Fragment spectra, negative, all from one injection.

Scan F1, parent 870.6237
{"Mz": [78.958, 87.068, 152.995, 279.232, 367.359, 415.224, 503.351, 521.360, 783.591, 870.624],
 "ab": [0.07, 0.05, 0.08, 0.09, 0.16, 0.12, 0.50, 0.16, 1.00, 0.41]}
Likely formula C48H90NO10P ([M-H]-, ion C48H89NO10P-). Confidence 0.99. RT = 21.8 min Energy setting: 21.5.

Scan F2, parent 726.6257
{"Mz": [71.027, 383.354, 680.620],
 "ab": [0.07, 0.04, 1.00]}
Ion formula C43H84NO7-; adduct and structure open. Confidence 1.00. RT = 21.8 min Energy setting: 21.5.

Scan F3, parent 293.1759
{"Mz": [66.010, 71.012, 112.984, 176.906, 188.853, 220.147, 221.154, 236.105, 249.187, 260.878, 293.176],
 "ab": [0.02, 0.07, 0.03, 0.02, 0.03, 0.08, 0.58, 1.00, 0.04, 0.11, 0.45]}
Likely formula C17H26O4 ([M-H]-, ion C17H25O4-). Confidence 0.99. RT = 22.0 min Energy setting: 21.5.
Possible structures for C17H26O4 [M-H]- (probability): CC(C)(C)C1=CC(O)(CCC(=O)O)C=C(C(C)(C)C)C1=O 0.37; CCOC(=O)C1=CC(O)(C(C)(C)C)C(=O)C(C(C)(C)C)=C1 0.04; (3,5-ditert-butyl-4-hydroxyphenyl) 3-hydroxypropanoate, CC(C)(C)c1cc(OC(=O)CCO)cc(C(C)(C)C)c1O 0.04; other 0.55

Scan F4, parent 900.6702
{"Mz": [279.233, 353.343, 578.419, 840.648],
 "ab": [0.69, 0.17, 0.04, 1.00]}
Peaks explained: 840.648 C48H91NO8P-, 578.419 C30H61NO7P-, 353.343 C23H45O2-, 279.233 C18H31O2-. [M+HCOO]- of PC 18:2_23:0, C49H94NO8P (rule-based lipid annotation). Chain lengths come from the fragments; sn-positions and double-bond positions are open. RT = 22.2 min Energy setting: 21.5.

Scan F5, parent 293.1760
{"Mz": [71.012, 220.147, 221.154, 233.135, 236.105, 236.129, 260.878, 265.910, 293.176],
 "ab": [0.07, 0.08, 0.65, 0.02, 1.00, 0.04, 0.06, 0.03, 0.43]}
Likely formula C17H26O4 ([M-H]-, ion C17H25O4-). Confidence 0.99. RT = 22.2 min Energy setting: 21.5.
Possible structures for C17H26O4 [M-H]- (probability): CC(C)(C)C1=CC(O)(CCC(=O)O)C=C(C(C)(C)C)C1=O 0.37; CCOC(=O)C1=CC(O)(C(C)(C)C)C(=O)C(C(C)(C)C)=C1 0.04; (3,5-ditert-butyl-4-hydroxyphenyl) 3-hydroxypropanoate, CC(C)(C)c1cc(OC(=O)CCO)cc(C(C)(C)C)c1O 0.04; other 0.55

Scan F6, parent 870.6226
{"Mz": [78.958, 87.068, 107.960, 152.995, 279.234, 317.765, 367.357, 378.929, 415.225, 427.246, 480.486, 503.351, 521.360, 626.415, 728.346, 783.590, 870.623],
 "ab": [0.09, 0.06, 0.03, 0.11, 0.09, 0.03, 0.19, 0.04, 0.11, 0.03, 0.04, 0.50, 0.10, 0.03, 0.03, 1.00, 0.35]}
Main product ions: 783.590 C45H84O8P-, 521.360 C27H54O7P-, 503.351 C27H52O6P-, 415.225 C21H36O6P-, 367.357 C24H47O2-, 152.995 C3H6O5P-. Likely formula C48H90NO10P ([M-H]-, ion C48H89NO10P-). Confidence 0.99. RT = 22.2 min Energy setting: 21.5.

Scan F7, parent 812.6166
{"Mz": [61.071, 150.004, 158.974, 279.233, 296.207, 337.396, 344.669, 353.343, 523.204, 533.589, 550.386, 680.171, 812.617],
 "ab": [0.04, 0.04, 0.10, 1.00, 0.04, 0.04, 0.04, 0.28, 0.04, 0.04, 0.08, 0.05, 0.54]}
Assigned ions: 550.386 C28H57NO7P-, 353.343 C23H45O2-, 279.233 C18H31O2-. Ion formula C46H87NO8P-; adduct and structure open. Confidence 1.00. RT = 22.4 min Energy setting: 21.5.

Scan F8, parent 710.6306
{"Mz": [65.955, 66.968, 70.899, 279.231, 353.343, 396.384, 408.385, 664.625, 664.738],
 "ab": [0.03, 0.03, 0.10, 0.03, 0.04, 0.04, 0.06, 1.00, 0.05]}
Ion formula C43H84NO6-; adduct and structure open. Confidence 1.00. RT = 22.4 min Energy setting: 21.5.

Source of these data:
Species: Solanum lycopersicum
Instrument: Thermo Q Exactive Plus Orbitrap
Treatment: hypoxia (48 h waterlogging)
Method: C30 reversed phase, negative mode
Strain: Moneymaker
Extract: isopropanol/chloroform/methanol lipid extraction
Material: roots
Sample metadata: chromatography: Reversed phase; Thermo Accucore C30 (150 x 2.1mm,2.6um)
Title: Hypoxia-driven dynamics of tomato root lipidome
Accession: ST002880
